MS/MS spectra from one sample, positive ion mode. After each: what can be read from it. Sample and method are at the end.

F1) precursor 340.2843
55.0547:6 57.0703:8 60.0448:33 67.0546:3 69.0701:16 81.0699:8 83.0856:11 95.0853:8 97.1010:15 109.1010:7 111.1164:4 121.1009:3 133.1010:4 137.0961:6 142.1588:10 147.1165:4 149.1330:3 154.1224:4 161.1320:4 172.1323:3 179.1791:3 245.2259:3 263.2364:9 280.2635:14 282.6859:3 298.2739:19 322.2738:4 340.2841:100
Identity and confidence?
Ion formula C20H38NO3+; adduct and structure open. Retention 7.2 min.
Peaks:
m/z 340.2841 C20H38NO3+ precursor
m/z 322.2738 C20H36NO2+ loss of H2O
m/z 298.2739 C18H36NO2+ loss of C2H2O
m/z 280.2635 C18H34NO+ loss of C2H4O2
m/z 263.2364 C18H31O+ loss of C2H7NO2
m/z 245.2259 C18H29+ loss of C2H9NO3
m/z 179.1791 C13H23+ loss of C7H15NO3
m/z 172.1323 C9H18NO2+ loss of C11H20O
m/z 161.1320 C12H17+ loss of C8H21NO3
m/z 154.1224 C9H16NO+ loss of C11H22O2
m/z 149.1330 C11H17+ loss of C9H21NO3
m/z 147.1165 C11H15+ loss of C9H23NO3
m/z 142.1588 C9H20N+ loss of C11H18O3
m/z 137.0961 C9H13O+
m/z 133.1010 C10H13+
m/z 121.1009 C9H13+
m/z 111.1164 C8H15+
m/z 109.1010 C8H13+
m/z 97.1010 C7H13+
m/z 95.0853 C7H11+
m/z 83.0856 C6H11+
m/z 81.0699 C6H9+
m/z 69.0701 C5H9+
m/z 67.0546 C5H7+
m/z 60.0448 C2H6NO+
m/z 57.0703 C4H9+
m/z 55.0547 C4H7+

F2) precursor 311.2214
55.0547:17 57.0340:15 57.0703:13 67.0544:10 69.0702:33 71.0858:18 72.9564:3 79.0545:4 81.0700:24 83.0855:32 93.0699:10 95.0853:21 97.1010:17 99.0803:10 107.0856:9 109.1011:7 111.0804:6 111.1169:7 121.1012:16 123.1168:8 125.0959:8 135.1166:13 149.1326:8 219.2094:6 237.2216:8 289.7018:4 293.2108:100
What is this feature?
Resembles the [M+H-H2O]+ spectrum of 8-hydroxy-8-(3-octyloxiran-2-yl)octanoic acid (CCCCCCCCC1OC1C(O)CCCCCCC(=O)O, m/z 297.2424); the precursor differs by +O -H2. (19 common, 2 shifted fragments) Ion formula C18H31O4+. The scaffold is a hypothesis. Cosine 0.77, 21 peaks. Retention 6.1 min.
Peaks:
m/z 293.2108 C18H29O3+ loss of H2O
m/z 149.1326 C11H17+ loss of C7H14O4
m/z 135.1166 C10H15+ loss of C8H16O4
m/z 125.0959 C8H13O+ loss of C10H18O3
m/z 123.1168 C9H15+ loss of C9H16O4
m/z 121.1012 C9H13+ loss of C9H18O4
m/z 111.0804 C7H11O+
m/z 109.1011 C8H13+
m/z 107.0856 C8H11+
m/z 99.0803 C6H11O+
m/z 97.1010 C7H13+
m/z 95.0853 C7H11+
m/z 93.0699 C7H9+
m/z 83.0855 C6H11+
m/z 81.0700 C6H9+
m/z 79.0545 C6H7+
m/z 71.0858 C5H11+
m/z 69.0702 C5H9+
m/z 67.0544 C5H7+
m/z 57.0703 C4H9+
m/z 55.0547 C4H7+

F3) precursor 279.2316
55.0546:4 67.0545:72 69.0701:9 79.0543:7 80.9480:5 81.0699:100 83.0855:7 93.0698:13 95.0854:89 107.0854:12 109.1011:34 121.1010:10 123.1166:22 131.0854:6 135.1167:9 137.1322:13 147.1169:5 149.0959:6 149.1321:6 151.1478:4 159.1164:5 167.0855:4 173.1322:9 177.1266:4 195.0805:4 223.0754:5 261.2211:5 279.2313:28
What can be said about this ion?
Ion formula C18H31O2+; adduct and structure open. Class: Fatty Acyls. Retention 6.3 min.
Peaks:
m/z 279.2313 C18H31O2+ precursor
m/z 261.2211 C18H29O+ loss of H2O
m/z 177.1266 C12H17O+ loss of C6H14O
m/z 151.1478 C11H19+ loss of C7H12O2
m/z 149.1321 C11H17+ loss of C7H14O2
m/z 149.0959 C10H13O+ loss of C8H18O
m/z 147.1169 C11H15+ loss of C7H16O2
m/z 137.1322 C10H17+ loss of C8H14O2
m/z 135.1167 C10H15+ loss of C8H16O2
m/z 131.0854 C10H11+ loss of C8H20O2
m/z 123.1166 C9H15+ loss of C9H16O2
m/z 121.1010 C9H13+ loss of C9H18O2
m/z 109.1011 C8H13+ loss of C10H18O2
m/z 107.0854 C8H11+ loss of C10H20O2
m/z 95.0854 C7H11+ loss of C11H20O2
m/z 93.0698 C7H9+ loss of C11H22O2
m/z 83.0855 C6H11+ loss of C12H20O2
m/z 81.0699 C6H9+ loss of C12H22O2
m/z 79.0543 C6H7+
m/z 69.0701 C5H9+
m/z 67.0545 C5H7+
m/z 55.0546 C4H7+

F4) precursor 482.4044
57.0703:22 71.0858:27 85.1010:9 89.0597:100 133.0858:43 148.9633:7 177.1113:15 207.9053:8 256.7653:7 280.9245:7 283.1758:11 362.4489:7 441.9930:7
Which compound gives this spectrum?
Likely formula C25H52O7 ([M+NH4]+, ion C25H56NO7+). Class: Organooxygen compounds. Retention 7.5 min.
Chance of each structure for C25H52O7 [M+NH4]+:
CCCCCCCCCCCCCOCCOCCOCCOCCOCCOCCO, p=30%
CC(C)CCCCCCCCCCOCCOCCOCCOCCOCCOCCO, p=11%
not listed, p=59%
Peaks:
m/z 283.1758 C12H27O7+ loss of C13H29N
m/z 85.1010 C6H13+
m/z 71.0858 C5H11+
m/z 57.0703 C4H9+

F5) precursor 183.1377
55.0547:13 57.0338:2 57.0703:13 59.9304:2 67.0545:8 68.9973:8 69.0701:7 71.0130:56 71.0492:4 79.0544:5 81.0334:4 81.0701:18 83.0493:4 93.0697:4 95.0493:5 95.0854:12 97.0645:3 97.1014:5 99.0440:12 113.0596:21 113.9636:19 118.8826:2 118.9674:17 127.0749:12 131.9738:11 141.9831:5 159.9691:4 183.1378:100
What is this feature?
Likely formula C11H18O2 ([M+H]+, ion C11H19O2+). Retention 6.9 min.
Chance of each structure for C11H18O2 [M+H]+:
2-hexyl-2,3-dihydropyran-4-one, CCCCCCC1CC(=O)C=CO1, p=18%
4-hexyl-3-hydroxycyclopent-2-en-1-one, CCCCCCC1CC(=O)C=C1O, p=4%
3-methyl-2-pentyl-2,3-dihydropyran-4-one, CCCCCC1OC=CC(=O)C1C, p=4%
2-methyl-2-pentyl-3H-pyran-4-one, CCCCCC1(C)CC(=O)C=CO1, p=4%
not listed, p=70%
Peaks:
m/z 183.1378 C11H19O2+ precursor
m/z 127.0749 C7H11O2+ loss of C4H8
m/z 113.0596 C6H9O2+ loss of C5H10
m/z 99.0440 C5H7O2+ loss of C6H12
m/z 97.1014 C7H13+ loss of C4H6O2
m/z 97.0645 C6H9O+ loss of C5H10O
m/z 95.0854 C7H11+ loss of C4H8O2
m/z 95.0493 C6H7O+ loss of C5H12O
m/z 93.0697 C7H9+ loss of C4H10O2
m/z 83.0493 C5H7O+ loss of C6H12O
m/z 81.0701 C6H9+ loss of C5H10O2
m/z 81.0334 C5H5O+ loss of C6H14O
m/z 79.0544 C6H7+ loss of C5H12O2
m/z 71.0492 C4H7O+ loss of C7H12O
m/z 71.0130 C3H3O2+ loss of C8H16
m/z 69.0701 C5H9+ loss of C6H10O2
m/z 68.9973 C3HO2+ loss of C8H18
m/z 67.0545 C5H7+ loss of C6H12O2
m/z 57.0703 C4H9+ loss of C7H10O2
m/z 55.0547 C4H7+ loss of C7H12O2

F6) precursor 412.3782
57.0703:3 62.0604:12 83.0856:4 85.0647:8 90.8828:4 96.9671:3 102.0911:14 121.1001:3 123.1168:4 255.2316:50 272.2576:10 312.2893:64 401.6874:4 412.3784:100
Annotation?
Likely formula C25H49NO3 ([M+H]+, ion C25H50NO3+). Class: Fatty Acyls. Retention 6.5 min.
Chance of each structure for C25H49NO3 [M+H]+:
CCCCCCCCCCCCCC(=O)OCCN1C(C)(C)CC(O)CC1(C)C (in silico), p=18%
not listed, p=82%
Peaks:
m/z 412.3784 C25H50NO3+ precursor
m/z 312.2893 C19H38NO2+ loss of C6H12O
m/z 272.2576 C16H34NO2+ loss of C9H16O
m/z 255.2316 C16H31O2+ loss of C9H19NO
m/z 123.1168 C9H15+
m/z 121.1001 C9H13+
m/z 102.0911 C5H12NO+
m/z 85.0647 C5H9O+
m/z 83.0856 C6H11+
m/z 62.0604 C2H8NO+
m/z 57.0703 C4H9+

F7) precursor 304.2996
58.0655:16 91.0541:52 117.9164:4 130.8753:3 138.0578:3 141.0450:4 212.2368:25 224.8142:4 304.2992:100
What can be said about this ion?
Benzododecinium, CCCCCCCCCCCC[N+](C)(C)Cc1ccccc1 or a close isomer (C21H38N, [M]+). Class: Benzene and substituted derivatives. Retention 6.4 min.
Chance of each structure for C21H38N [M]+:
Benzododecinium, CCCCCCCCCCCC[N+](C)(C)Cc1ccccc1, p=95%
not listed, p=5%
Peaks:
m/z 304.2992 C21H38N+ precursor
m/z 212.2368 C14H30N+ loss of C7H8
m/z 91.0541 C7H7+
m/z 58.0655 C3H8N+

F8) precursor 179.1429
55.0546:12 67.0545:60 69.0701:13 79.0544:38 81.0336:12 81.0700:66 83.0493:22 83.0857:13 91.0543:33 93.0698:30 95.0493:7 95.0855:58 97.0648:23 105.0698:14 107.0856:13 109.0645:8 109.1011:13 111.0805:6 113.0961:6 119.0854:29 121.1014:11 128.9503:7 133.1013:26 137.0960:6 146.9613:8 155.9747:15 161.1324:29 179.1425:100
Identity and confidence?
Ion formula C12H19O+; adduct and structure open. Retention 6.5 min.
Peaks:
m/z 179.1425 C12H19O+ precursor
m/z 161.1324 C12H17+ loss of H2O
m/z 137.0960 C9H13O+ loss of C3H6
m/z 133.1013 C10H13+ loss of C2H6O
m/z 121.1014 C9H13+ loss of C3H6O
m/z 119.0854 C9H11+ loss of C3H8O
m/z 113.0961 C7H13O+ loss of C5H6
m/z 111.0805 C7H11O+ loss of C5H8
m/z 109.1011 C8H13+ loss of C4H6O
m/z 109.0645 C7H9O+ loss of C5H10
m/z 107.0856 C8H11+ loss of C4H8O
m/z 105.0698 C8H9+ loss of C4H10O
m/z 97.0648 C6H9O+ loss of C6H10
m/z 95.0855 C7H11+ loss of C5H8O
m/z 95.0493 C6H7O+ loss of C6H12
m/z 93.0698 C7H9+ loss of C5H10O
m/z 91.0543 C7H7+ loss of C5H12O
m/z 83.0857 C6H11+ loss of C6H8O
m/z 83.0493 C5H7O+ loss of C7H12
m/z 81.0700 C6H9+ loss of C6H10O
m/z 81.0336 C5H5O+ loss of C7H14
m/z 79.0544 C6H7+ loss of C6H12O
m/z 69.0701 C5H9+ loss of C7H10O
m/z 67.0545 C5H7+ loss of C7H12O
m/z 55.0546 C4H7+ loss of C8H12O

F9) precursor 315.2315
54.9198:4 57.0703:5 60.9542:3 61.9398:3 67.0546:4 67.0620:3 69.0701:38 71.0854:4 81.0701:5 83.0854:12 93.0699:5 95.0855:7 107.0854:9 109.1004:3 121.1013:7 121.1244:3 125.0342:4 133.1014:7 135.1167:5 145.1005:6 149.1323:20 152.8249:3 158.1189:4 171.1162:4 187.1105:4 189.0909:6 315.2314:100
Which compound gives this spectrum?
Ion formula C21H31O2+; adduct and structure open. May be an in-source fragment. Retention 7.8 min.
Peaks:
m/z 315.2314 C21H31O2+ precursor
m/z 189.0909 C12H13O2+ loss of C9H18
m/z 171.1162 C13H15+ loss of C8H16O2
m/z 149.1323 C11H17+ loss of C10H14O2
m/z 145.1005 C11H13+ loss of C10H18O2
m/z 135.1167 C10H15+ loss of C11H16O2
m/z 133.1014 C10H13+ loss of C11H18O2
m/z 121.1013 C9H13+ loss of C12H18O2
m/z 109.1004 C8H13+
m/z 107.0854 C8H11+
m/z 95.0855 C7H11+
m/z 93.0699 C7H9+
m/z 83.0854 C6H11+
m/z 81.0701 C6H9+
m/z 71.0854 C5H11+
m/z 69.0701 C5H9+
m/z 67.0546 C5H7+
m/z 57.0703 C4H9+

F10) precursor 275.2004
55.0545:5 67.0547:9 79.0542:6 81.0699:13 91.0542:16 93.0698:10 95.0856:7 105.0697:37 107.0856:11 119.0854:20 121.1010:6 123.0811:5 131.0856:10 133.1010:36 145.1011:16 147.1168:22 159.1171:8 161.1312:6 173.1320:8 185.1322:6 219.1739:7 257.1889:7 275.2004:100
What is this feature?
Ion formula C18H27O2+; adduct and structure open. Class: Fatty Acyls. Retention 6.2 min.
Peaks:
m/z 275.2004 C18H27O2+ precursor
m/z 257.1889 C18H25O+ loss of H2O
m/z 219.1739 C15H23O+ loss of C3H4O
m/z 185.1322 C14H17+ loss of C4H10O2
m/z 173.1320 C13H17+ loss of C5H10O2
m/z 159.1171 C12H15+ loss of C6H12O2
m/z 147.1168 C11H15+ loss of C7H12O2
m/z 145.1011 C11H13+ loss of C7H14O2
m/z 133.1010 C10H13+ loss of C8H14O2
m/z 131.0856 C10H11+ loss of C8H16O2
m/z 123.0811 C8H11O+ loss of C10H16O
m/z 121.1010 C9H13+ loss of C9H14O2
m/z 119.0854 C9H11+ loss of C9H16O2
m/z 107.0856 C8H11+ loss of C10H16O2
m/z 105.0697 C8H9+ loss of C10H18O2
m/z 95.0856 C7H11+ loss of C11H16O2
m/z 93.0698 C7H9+ loss of C11H18O2
m/z 91.0542 C7H7+ loss of C11H20O2
m/z 81.0699 C6H9+ loss of C12H18O2
m/z 79.0542 C6H7+ loss of C12H20O2
m/z 67.0547 C5H7+
m/z 55.0545 C4H7+

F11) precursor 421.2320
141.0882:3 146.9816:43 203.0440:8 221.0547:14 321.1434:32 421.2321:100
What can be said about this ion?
Likely formula C18H39O7P ([M+Na]+, ion C18H39NaO7P+). Class: Organic phosphoric acids and derivatives. Retention 6.6 min.
Chance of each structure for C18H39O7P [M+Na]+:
Tri(butoxyethyl)phosphate, CCCCOCCOP(=O)(OCCOCCCC)OCCOCCCC, p=17%
not listed, p=83%
Peaks:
m/z 421.2321 C18H39NaO7P+ precursor
m/z 321.1434 C12H27NaO6P+ loss of C6H12O
m/z 221.0547 C6H15NaO5P+
m/z 203.0440 C6H13NaO4P+
m/z 146.9816 C2H5NaO4P+
m/z 141.0882 C6H14NaO2+

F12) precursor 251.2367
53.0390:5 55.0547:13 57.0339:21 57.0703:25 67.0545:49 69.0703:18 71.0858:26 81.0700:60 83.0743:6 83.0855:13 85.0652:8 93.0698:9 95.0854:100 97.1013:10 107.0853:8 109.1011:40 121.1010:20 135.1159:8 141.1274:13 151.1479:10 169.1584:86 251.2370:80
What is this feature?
Likely formula C17H30O ([M+H]+, ion C17H31O+). Class: Organooxygen compounds. Retention 6.9 min.
Chance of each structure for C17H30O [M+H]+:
CCCCCCCCC(=O)C=CC1CCCCC1 (in silico), p=11%
not listed, p=89%
Peaks:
m/z 251.2370 C17H31O+ precursor
m/z 169.1584 C11H21O+ loss of C6H10
m/z 151.1479 C11H19+ loss of C6H12O
m/z 141.1274 C9H17O+ loss of C8H14
m/z 135.1159 C10H15+ loss of C7H16O
m/z 121.1010 C9H13+ loss of C8H18O
m/z 109.1011 C8H13+ loss of C9H18O
m/z 107.0853 C8H11+ loss of C9H20O
m/z 97.1013 C7H13+ loss of C10H18O
m/z 95.0854 C7H11+ loss of C10H20O
m/z 93.0698 C7H9+ loss of C10H22O
m/z 85.0652 C5H9O+ loss of C12H22
m/z 83.0855 C6H11+ loss of C11H20O
m/z 81.0700 C6H9+ loss of C11H22O
m/z 71.0858 C5H11+ loss of C12H20O
m/z 69.0703 C5H9+ loss of C12H22O
m/z 67.0545 C5H7+ loss of C12H24O
m/z 57.0703 C4H9+ loss of C13H22O
m/z 57.0339 C3H5O+ loss of C14H26
m/z 55.0547 C4H7+ loss of C13H24O
m/z 53.0390 C4H5+ loss of C13H26O

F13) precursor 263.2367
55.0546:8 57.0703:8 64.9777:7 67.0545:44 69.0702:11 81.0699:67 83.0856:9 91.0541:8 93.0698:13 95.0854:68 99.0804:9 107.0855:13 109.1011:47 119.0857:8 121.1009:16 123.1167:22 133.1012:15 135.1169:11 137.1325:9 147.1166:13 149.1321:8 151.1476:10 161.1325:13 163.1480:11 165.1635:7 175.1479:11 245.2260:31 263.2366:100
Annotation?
Ion formula C18H31O+; adduct and structure open. Class: Fatty Acyls. Retention 7.3 min.
Peaks:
m/z 263.2366 C18H31O+ precursor
m/z 245.2260 C18H29+ loss of H2O
m/z 175.1479 C13H19+ loss of C5H12O
m/z 165.1635 C12H21+ loss of C6H10O
m/z 163.1480 C12H19+ loss of C6H12O
m/z 161.1325 C12H17+ loss of C6H14O
m/z 151.1476 C11H19+ loss of C7H12O
m/z 149.1321 C11H17+ loss of C7H14O
m/z 147.1166 C11H15+ loss of C7H16O
m/z 137.1325 C10H17+ loss of C8H14O
m/z 135.1169 C10H15+ loss of C8H16O
m/z 133.1012 C10H13+ loss of C8H18O
m/z 123.1167 C9H15+ loss of C9H16O
m/z 121.1009 C9H13+ loss of C9H18O
m/z 119.0857 C9H11+ loss of C9H20O
m/z 109.1011 C8H13+ loss of C10H18O
m/z 107.0855 C8H11+ loss of C10H20O
m/z 99.0804 C6H11O+ loss of C12H20
m/z 95.0854 C7H11+ loss of C11H20O
m/z 93.0698 C7H9+ loss of C11H22O
m/z 91.0541 C7H7+ loss of C11H24O
m/z 83.0856 C6H11+ loss of C12H20O
m/z 81.0699 C6H9+ loss of C12H22O
m/z 69.0702 C5H9+ loss of C13H22O
m/z 67.0545 C5H7+ loss of C13H24O
m/z 57.0703 C4H9+
m/z 55.0546 C4H7+

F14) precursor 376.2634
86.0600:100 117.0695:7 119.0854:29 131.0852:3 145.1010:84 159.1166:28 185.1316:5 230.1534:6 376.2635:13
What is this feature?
Tentative composition C26H34NO+. Retention 7.4 min.
Peaks:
m/z 376.2635 C26H34NO+ precursor
m/z 230.1534 C15H20NO+ loss of C11H14
m/z 185.1316 C14H17+ loss of C12H17NO
m/z 159.1166 C12H15+
m/z 145.1010 C11H13+
m/z 119.0854 C9H11+
m/z 117.0695 C9H9+
m/z 86.0600 C4H8NO+

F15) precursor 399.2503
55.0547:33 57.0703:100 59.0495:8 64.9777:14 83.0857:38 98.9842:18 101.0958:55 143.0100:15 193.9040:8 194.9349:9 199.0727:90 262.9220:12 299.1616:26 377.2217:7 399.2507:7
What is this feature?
Best structure, with high confidence: Tri(butoxyethyl)phosphate, CCCCOCCOP(=O)(OCCOCCCC)OCCOCCCC (C18H39O7P, [M+H]+). Class: Organic phosphoric acids and derivatives. Retention 6.5 min.
Chance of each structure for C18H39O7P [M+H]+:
Tri(butoxyethyl)phosphate, CCCCOCCOP(=O)(OCCOCCCC)OCCOCCCC, p=96%
not listed, p=4%
Peaks:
m/z 399.2507 C18H40O7P+ precursor
m/z 299.1616 C12H28O6P+ loss of C6H12O
m/z 199.0727 C6H16O5P+
m/z 143.0100 C2H8O5P+
m/z 101.0958 C6H13O+
m/z 98.9842 H4O4P+
m/z 83.0857 C6H11+
m/z 59.0495 C3H7O+
m/z 57.0703 C4H9+
m/z 55.0547 C4H7+

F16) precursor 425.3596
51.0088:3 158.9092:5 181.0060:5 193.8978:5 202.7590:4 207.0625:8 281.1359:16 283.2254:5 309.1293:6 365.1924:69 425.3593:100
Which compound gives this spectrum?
No annotation. Retention 7.3 min.

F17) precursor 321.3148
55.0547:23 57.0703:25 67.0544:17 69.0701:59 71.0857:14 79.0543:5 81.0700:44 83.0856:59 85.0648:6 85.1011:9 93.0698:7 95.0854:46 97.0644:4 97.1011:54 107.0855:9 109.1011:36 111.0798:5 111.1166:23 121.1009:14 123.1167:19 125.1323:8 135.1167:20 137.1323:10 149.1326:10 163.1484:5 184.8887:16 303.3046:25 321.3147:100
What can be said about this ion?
Ion formula C22H41O+; adduct and structure open. Class: Fatty Acyls. Retention 9.1 min.
Peaks:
m/z 321.3147 C22H41O+ precursor
m/z 303.3046 C22H39+ loss of H2O
m/z 163.1484 C12H19+ loss of C10H22O
m/z 149.1326 C11H17+ loss of C11H24O
m/z 137.1323 C10H17+ loss of C12H24O
m/z 135.1167 C10H15+ loss of C12H26O
m/z 125.1323 C9H17+ loss of C13H24O
m/z 123.1167 C9H15+ loss of C13H26O
m/z 121.1009 C9H13+
m/z 111.1166 C8H15+
m/z 111.0798 C7H11O+
m/z 109.1011 C8H13+
m/z 107.0855 C8H11+
m/z 97.1011 C7H13+
m/z 97.0644 C6H9O+
m/z 95.0854 C7H11+
m/z 93.0698 C7H9+
m/z 85.1011 C6H13+
m/z 85.0648 C5H9O+
m/z 83.0856 C6H11+
m/z 81.0700 C6H9+
m/z 79.0543 C6H7+
m/z 71.0857 C5H11+
m/z 69.0701 C5H9+
m/z 67.0544 C5H7+
m/z 57.0703 C4H9+
m/z 55.0547 C4H7+

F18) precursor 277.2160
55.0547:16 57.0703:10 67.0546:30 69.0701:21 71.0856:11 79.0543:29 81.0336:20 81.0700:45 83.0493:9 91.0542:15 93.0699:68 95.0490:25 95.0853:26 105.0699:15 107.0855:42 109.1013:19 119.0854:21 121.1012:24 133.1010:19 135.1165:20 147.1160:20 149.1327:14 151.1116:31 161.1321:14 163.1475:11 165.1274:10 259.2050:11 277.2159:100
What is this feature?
Ion formula C18H29O2+; adduct and structure open. Retention 6.6 min.
Peaks:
m/z 277.2159 C18H29O2+ precursor
m/z 259.2050 C18H27O+ loss of H2O
m/z 165.1274 C11H17O+ loss of C7H12O
m/z 163.1475 C12H19+ loss of C6H10O2
m/z 161.1321 C12H17+ loss of C6H12O2
m/z 151.1116 C10H15O+ loss of C8H14O
m/z 149.1327 C11H17+ loss of C7H12O2
m/z 147.1160 C11H15+ loss of C7H14O2
m/z 135.1165 C10H15+ loss of C8H14O2
m/z 133.1010 C10H13+ loss of C8H16O2
m/z 121.1012 C9H13+ loss of C9H16O2
m/z 119.0854 C9H11+ loss of C9H18O2
m/z 109.1013 C8H13+ loss of C10H16O2
m/z 107.0855 C8H11+ loss of C10H18O2
m/z 105.0699 C8H9+ loss of C10H20O2
m/z 95.0853 C7H11+ loss of C11H18O2
m/z 95.0490 C6H7O+ loss of C12H22O
m/z 93.0699 C7H9+ loss of C11H20O2
m/z 91.0542 C7H7+ loss of C11H22O2
m/z 83.0493 C5H7O+ loss of C13H22O
m/z 81.0700 C6H9+ loss of C12H20O2
m/z 81.0336 C5H5O+ loss of C13H24O
m/z 79.0543 C6H7+ loss of C12H22O2
m/z 71.0856 C5H11+
m/z 69.0701 C5H9+
m/z 67.0546 C5H7+
m/z 57.0703 C4H9+
m/z 55.0547 C4H7+

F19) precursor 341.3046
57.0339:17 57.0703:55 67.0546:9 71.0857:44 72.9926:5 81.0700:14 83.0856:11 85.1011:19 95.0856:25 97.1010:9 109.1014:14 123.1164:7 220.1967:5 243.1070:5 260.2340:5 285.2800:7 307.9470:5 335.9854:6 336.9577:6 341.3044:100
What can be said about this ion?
Ion formula C21H41O3+; adduct and structure open. Class: Glycerolipids. Retention 8.5 min.
Peaks:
m/z 341.3044 C21H41O3+ precursor
m/z 123.1164 C9H15+
m/z 109.1014 C8H13+
m/z 97.1010 C7H13+
m/z 95.0856 C7H11+
m/z 85.1011 C6H13+
m/z 83.0856 C6H11+
m/z 81.0700 C6H9+
m/z 72.9926 C2HO3+
m/z 71.0857 C5H11+
m/z 67.0546 C5H7+
m/z 57.0703 C4H9+
m/z 57.0339 C3H5O+

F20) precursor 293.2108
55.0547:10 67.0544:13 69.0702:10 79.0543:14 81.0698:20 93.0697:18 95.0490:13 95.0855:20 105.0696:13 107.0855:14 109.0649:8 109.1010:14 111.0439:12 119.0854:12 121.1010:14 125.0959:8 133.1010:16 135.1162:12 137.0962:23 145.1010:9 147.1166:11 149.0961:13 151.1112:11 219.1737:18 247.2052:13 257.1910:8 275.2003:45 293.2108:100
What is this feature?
Ion formula C18H29O3+; adduct and structure open. Retention 6.2 min.
Peaks:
m/z 293.2108 C18H29O3+ precursor
m/z 275.2003 C18H27O2+ loss of H2O
m/z 247.2052 C17H27O+ loss of CH2O2
m/z 219.1737 C15H23O+ loss of C3H6O2
m/z 151.1112 C10H15O+ loss of C8H14O2
m/z 149.0961 C10H13O+ loss of C8H16O2
m/z 147.1166 C11H15+ loss of C7H14O3
m/z 145.1010 C11H13+ loss of C7H16O3
m/z 137.0962 C9H13O+ loss of C9H16O2
m/z 135.1162 C10H15+ loss of C8H14O3
m/z 133.1010 C10H13+ loss of C8H16O3
m/z 125.0959 C8H13O+ loss of C10H16O2
m/z 121.1010 C9H13+ loss of C9H16O3
m/z 119.0854 C9H11+ loss of C9H18O3
m/z 111.0439 C6H7O2+ loss of C12H22O
m/z 109.1010 C8H13+ loss of C10H16O3
m/z 109.0649 C7H9O+ loss of C11H20O2
m/z 107.0855 C8H11+ loss of C10H18O3
m/z 105.0696 C8H9+ loss of C10H20O3
m/z 95.0855 C7H11+ loss of C11H18O3
m/z 95.0490 C6H7O+ loss of C12H22O2
m/z 93.0697 C7H9+
m/z 81.0698 C6H9+
m/z 79.0543 C6H7+
m/z 69.0702 C5H9+
m/z 67.0544 C5H7+
m/z 55.0547 C4H7+

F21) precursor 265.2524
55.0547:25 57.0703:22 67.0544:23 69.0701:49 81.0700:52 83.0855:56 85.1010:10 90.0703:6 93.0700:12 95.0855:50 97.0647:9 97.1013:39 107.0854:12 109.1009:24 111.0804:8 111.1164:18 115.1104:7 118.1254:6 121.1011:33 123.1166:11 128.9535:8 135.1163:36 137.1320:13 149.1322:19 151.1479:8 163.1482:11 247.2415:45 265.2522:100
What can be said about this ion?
[M+H-H2O]+ of FA 18:1, C18H34O2; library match, given at the level the spectrum supports. Belongs to fatty acid. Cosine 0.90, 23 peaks. Retention 8.4 min.
Peaks:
m/z 265.2522 C18H33O+ precursor
m/z 247.2415 C18H31+ loss of H2O
m/z 163.1482 C12H19+ loss of C6H14O
m/z 151.1479 C11H19+ loss of C7H14O
m/z 149.1322 C11H17+ loss of C7H16O
m/z 137.1320 C10H17+ loss of C8H16O
m/z 135.1163 C10H15+ loss of C8H18O
m/z 123.1166 C9H15+ loss of C9H18O
m/z 121.1011 C9H13+ loss of C9H20O
m/z 111.1164 C8H15+ loss of C10H18O
m/z 111.0804 C7H11O+ loss of C11H22
m/z 109.1009 C8H13+ loss of C10H20O
m/z 107.0854 C8H11+ loss of C10H22O
m/z 97.1013 C7H13+ loss of C11H20O
m/z 97.0647 C6H9O+ loss of C12H24
m/z 95.0855 C7H11+ loss of C11H22O
m/z 93.0700 C7H9+ loss of C11H24O
m/z 85.1010 C6H13+ loss of C12H20O
m/z 83.0855 C6H11+ loss of C12H22O
m/z 81.0700 C6H9+ loss of C12H24O
m/z 69.0701 C5H9+ loss of C13H24O
m/z 67.0544 C5H7+ loss of C13H26O
m/z 57.0703 C4H9+
m/z 55.0547 C4H7+

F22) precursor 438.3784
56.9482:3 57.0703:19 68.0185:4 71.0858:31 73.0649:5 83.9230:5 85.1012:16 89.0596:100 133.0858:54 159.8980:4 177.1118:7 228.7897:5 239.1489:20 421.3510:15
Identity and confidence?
Likely formula C23H48O6 ([M+NH4]+, ion C23H52NO6+). Class: Organooxygen compounds. Retention 7.5 min.
Chance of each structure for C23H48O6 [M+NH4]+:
2-[2-[2-[2-(2-tridecoxyethoxy)ethoxy]ethoxy]ethoxy]ethanol, CCCCCCCCCCCCCOCCOCCOCCOCCOCCO, p=30%
not listed, p=70%
Peaks:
m/z 421.3510 C23H49O6+ loss of NH3
m/z 239.1489 C10H23O6+ loss of C13H29N
m/z 85.1012 C6H13+
m/z 73.0649 C4H9O+
m/z 71.0858 C5H11+
m/z 57.0703 C4H9+

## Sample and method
Source given for the study: environmental samples
Acquired on: Q Exactive
Method: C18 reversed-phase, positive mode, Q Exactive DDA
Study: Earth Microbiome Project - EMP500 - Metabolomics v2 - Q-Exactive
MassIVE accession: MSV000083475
